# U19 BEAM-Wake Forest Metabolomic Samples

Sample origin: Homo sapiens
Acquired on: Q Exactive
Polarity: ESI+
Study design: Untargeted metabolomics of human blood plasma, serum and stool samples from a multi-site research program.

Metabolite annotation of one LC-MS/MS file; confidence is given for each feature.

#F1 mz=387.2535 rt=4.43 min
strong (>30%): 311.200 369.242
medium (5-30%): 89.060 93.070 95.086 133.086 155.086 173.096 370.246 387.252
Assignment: The ion is C24H35O4+. Class: Steroids and steroid derivatives.
Candidates, with the chance of each: 12alpha-hydroxy-3-oxochola-4,6-dien-24-oate, CC(CCC(=O)O)C1CCC2C3C=CC4=CC(=O)CCC4(C)C3CC(O)C12C as [M+H]+: 0.30; 7alpha,12alpha-dihydroxy-3-oxochol-4-en-24-oate, CC(CCC(=O)O)C1CCC2C3C(O)CC4=CC(=O)CCC4(C)C3CC(O)C12C as [M+H-H2O]+: 0.05; other: 0.65

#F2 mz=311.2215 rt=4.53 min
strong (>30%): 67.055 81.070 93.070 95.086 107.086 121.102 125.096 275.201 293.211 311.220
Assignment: No confident match or formula.

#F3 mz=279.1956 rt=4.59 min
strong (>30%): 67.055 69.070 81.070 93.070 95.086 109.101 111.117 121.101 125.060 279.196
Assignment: The ion is C17H27O3+.

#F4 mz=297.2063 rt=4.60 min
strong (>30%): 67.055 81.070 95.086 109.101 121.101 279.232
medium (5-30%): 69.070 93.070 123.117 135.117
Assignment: Assigned ions: 109.101 C8H13+, 95.086 C7H11+, 81.070 C6H9+, 67.055 C5H7+. The ion is C17H29O4+.

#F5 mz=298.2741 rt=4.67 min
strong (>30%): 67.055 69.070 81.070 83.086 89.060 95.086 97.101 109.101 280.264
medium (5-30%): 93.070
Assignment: Fragment formulas: 280.264 C18H34NO+, 95.086 C7H11+, 81.070 C6H9+. The ion is C18H36NO2+.
Candidates for C18H35NO2 [M+H]+, with the chance of each: 18-aminooctadec-9-enoic acid, NCCCCCCCCC=CCCCCCCCC(=O)O: 0.07; 12-aminooctadec-9-enoic acid, CCCCCCC(N)CC=CCCCCCCCC(=O)O: 0.04; other: 0.89

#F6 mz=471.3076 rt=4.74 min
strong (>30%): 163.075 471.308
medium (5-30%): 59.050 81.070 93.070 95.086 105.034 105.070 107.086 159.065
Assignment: Ion C27H44NaO5+, likely [M+Na]+ of C27H44O5; structure open. Class: Steroids and steroid derivatives. This ion alone may not settle the call.

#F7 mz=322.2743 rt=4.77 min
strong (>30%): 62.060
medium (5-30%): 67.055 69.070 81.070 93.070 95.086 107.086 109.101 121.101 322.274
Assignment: Fragments are those of a N-acylethanolamine. Mass fits NAE 18:3, C20H35NO2, as [M+H]+.

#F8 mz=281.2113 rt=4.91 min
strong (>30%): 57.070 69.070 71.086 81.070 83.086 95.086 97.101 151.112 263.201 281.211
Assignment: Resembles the [M+H-H2O]+ spectrum of FA 18:3;O2 (m/z 293.2111); the precursor differs by -C. Ion formula C17H29O3+. The link is tentative.

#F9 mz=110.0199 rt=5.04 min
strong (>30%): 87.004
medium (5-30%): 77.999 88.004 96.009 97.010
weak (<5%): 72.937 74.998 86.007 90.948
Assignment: Unknown.

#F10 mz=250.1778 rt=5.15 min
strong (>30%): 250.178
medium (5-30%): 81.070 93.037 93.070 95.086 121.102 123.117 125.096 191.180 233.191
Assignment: The ion is C13H25NNaO2+. This ion alone may not settle the call.

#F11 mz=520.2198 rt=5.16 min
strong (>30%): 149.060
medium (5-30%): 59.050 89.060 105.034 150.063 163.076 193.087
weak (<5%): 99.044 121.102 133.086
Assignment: Ion C26H34NO10+, likely [M+NH4]+ of C26H30O10; structure open. Class: Benzene and substituted derivatives.
Candidates for C26H30O10 [M+NH4]+, with the chance of each: O=C(CCC(=O)OCCOCCOC(=O)c1ccccc1)OCCOCCOC(=O)c1ccccc1 (in silico): 0.23; other: 0.77

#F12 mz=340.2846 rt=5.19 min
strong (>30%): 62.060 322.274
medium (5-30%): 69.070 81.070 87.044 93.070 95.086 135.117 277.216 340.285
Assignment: The ion is C20H38NO3+. Class: Organonitrogen compounds.

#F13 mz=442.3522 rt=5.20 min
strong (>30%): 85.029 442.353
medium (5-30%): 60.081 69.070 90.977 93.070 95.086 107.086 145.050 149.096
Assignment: [M+H]+ of CAR 18:1;O, C25H47NO5 (rule-based lipid annotation).

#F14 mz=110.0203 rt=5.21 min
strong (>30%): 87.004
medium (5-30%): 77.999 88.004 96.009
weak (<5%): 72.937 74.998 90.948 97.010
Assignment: Unknown.

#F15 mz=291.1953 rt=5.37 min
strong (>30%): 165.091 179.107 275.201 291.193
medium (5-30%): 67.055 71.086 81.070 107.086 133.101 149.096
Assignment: Unknown.

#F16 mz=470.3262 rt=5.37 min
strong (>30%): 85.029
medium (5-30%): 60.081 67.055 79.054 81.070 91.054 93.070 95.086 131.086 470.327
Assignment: Assigned ions: 93.070 C7H9+, 85.029 C4H5O2+, 81.070 C6H9+, 67.055 C5H7+. The ion is C29H44NO4+. Class: Fatty Acyls.

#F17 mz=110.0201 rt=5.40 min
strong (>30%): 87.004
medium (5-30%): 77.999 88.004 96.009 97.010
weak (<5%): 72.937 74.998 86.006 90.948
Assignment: Unknown.

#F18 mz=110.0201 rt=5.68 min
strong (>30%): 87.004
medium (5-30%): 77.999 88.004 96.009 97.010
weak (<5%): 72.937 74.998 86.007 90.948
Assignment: Not annotated.

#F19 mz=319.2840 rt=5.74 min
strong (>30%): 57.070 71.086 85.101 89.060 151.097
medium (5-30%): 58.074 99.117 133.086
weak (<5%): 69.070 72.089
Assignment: Triethylene Glycol Monododecyl Ether, C18H38O4, [M+H]+, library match (level 2). SMILES CCCCCCCCCCCCOCCOCCOCCO The spectrum does not place double bonds or branches.

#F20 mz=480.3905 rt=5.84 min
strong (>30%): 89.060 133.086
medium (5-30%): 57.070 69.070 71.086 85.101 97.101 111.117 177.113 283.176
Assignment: Fragment formulas: 111.117 C8H15+, 69.070 C5H9+. Ion C25H54NO7+, likely [M+NH4]+ of C25H50O7; structure open. Class: Organooxygen compounds.

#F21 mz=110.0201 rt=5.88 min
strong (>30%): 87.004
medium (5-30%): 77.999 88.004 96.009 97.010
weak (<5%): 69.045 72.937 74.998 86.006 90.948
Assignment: Unassigned.

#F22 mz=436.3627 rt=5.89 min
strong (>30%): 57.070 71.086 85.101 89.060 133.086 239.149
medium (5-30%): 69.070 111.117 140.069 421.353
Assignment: Ion C23H50NO6+, likely [M+NH4]+ of C23H46O6; structure open. Class: Organooxygen compounds.
Candidates for C23H46O6 [M+NH4]+, with the chance of each: CCCCCCCCCCCC1COCCOCCOCCOCCOCCO1 (in silico): 0.07; CCCCCCCCCCCC=COCCOCCOCCOCCOCCO (in silico): 0.05; other: 0.88

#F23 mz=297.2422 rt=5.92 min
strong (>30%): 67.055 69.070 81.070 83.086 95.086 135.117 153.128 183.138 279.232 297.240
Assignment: No confident match or formula.

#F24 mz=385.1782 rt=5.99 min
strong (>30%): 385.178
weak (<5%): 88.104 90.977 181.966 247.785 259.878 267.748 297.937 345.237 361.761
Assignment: Unassigned.

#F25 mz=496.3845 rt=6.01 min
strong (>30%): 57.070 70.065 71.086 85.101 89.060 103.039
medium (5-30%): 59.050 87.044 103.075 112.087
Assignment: Peaks explained: 103.075 C5H11O2+, 103.039 C4H7O3+, 89.060 C4H9O2+, 85.101 C6H13+, 71.086 C5H11+, 57.070 C4H9+. The ion is C25H54NO8+. Class: Carboxylic acids and derivatives.

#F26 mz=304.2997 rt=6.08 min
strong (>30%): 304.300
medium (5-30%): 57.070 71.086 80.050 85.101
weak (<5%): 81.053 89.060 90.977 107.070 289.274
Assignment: Cetylpyridinium, CCCCCCCCCCCCCCCC[n+]1ccccc1 or a close isomer (C21H38N, [M]+). Class: Pyridines and derivatives.
Candidates for C21H38N [M]+, with the chance of each: Cetylpyridinium, CCCCCCCCCCCCCCCC[n+]1ccccc1: 0.93; other: 0.07

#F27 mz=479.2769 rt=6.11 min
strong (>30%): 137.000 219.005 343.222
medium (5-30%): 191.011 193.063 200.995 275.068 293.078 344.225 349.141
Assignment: Not annotated.

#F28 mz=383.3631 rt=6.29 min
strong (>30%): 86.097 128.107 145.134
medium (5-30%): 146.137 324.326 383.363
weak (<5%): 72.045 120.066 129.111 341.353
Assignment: Ion C23H47N2O2+, likely [M+H]+ of C23H46N2O2; structure open.
Candidates for C23H46N2O2 [M+H]+, with the chance of each: CCCCCCCCCCCCCCCC(=O)NCCCCCNC(C)=O (in silico): 0.19; other: 0.81

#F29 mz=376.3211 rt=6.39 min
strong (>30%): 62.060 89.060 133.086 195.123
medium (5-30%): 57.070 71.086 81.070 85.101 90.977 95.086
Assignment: Main product ions: 62.060 C2H8NO+, 57.070 C4H9+. NAE 22:4, C24H41NO2, [M+H]+; N-acylethanolamine by its class-specific fragments.

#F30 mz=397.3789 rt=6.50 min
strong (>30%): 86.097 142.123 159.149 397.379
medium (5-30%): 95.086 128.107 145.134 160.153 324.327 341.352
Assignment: Fragment formulas: 341.352 C21H45N2O+, 159.149 C8H19N2O+, 142.123 C8H16NO+, 86.097 C5H12N+. Ion C24H49N2O2+, likely [M+H]+ of C24H48N2O2; structure open.
Candidates for C24H48N2O2 [M+H]+, with the chance of each: CCCCCCCCCCCCCCCC(=O)NCCCCCNC(=O)CC (in silico): 0.13; other: 0.87

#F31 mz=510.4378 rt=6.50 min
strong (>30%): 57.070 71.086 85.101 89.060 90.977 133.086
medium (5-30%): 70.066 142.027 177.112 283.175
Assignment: Fragment formulas: 71.086 C5H11+, 57.070 C4H9+. The ion is C27H60NO7+. Class: Organooxygen compounds.

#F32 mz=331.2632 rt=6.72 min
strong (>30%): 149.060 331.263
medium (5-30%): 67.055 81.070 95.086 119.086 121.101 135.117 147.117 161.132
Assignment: Tentative: FA 22:5 (C22H34O2, [M+H]+). The chain is known only by its carbons and double bonds. Belongs to fatty acid.

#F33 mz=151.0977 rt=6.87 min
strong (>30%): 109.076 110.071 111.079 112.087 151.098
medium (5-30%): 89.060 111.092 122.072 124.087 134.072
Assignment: The ion is C7H11N4+.

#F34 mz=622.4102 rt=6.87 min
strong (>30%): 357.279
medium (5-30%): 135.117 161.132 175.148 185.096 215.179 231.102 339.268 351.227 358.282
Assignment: Ion C38H56NO6+, likely [M+NH4]+ of C38H52O6; structure open. Class: Steroids and steroid derivatives.
Candidates for C38H52O6 [M+NH4]+, with the chance of each: COc1ccc2cc(C(C)C(=O)OC3CCC4(C)C(C3)CC(O)C3C4CCC4(C)C(C(C)CCC(=O)O)CCC34)ccc2c1 (in silico): 0.09; COc1ccc2cc(C(C)C(=O)OC3CCC4(C)C(CCC5C4CC(O)C4(C)C(C(C)CCC(=O)O)CCC54)C3)ccc2c1 (in silico): 0.03; other: 0.88

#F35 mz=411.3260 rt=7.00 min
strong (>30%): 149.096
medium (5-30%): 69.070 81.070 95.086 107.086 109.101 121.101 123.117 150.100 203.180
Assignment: The ion is C28H43O2+.

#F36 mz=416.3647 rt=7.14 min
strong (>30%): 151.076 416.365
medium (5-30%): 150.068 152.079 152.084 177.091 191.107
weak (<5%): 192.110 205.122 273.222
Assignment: Unknown.

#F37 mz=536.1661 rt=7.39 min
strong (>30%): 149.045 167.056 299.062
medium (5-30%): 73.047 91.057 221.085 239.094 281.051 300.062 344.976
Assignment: Unknown.

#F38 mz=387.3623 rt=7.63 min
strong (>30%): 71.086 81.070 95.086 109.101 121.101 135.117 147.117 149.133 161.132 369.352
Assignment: The ion is C27H47O+. Class: Steroids and steroid derivatives.

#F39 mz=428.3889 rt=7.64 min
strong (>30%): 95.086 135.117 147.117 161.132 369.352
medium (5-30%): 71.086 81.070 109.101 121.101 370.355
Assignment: Best ion formula, uncertain: C29H50NO+.
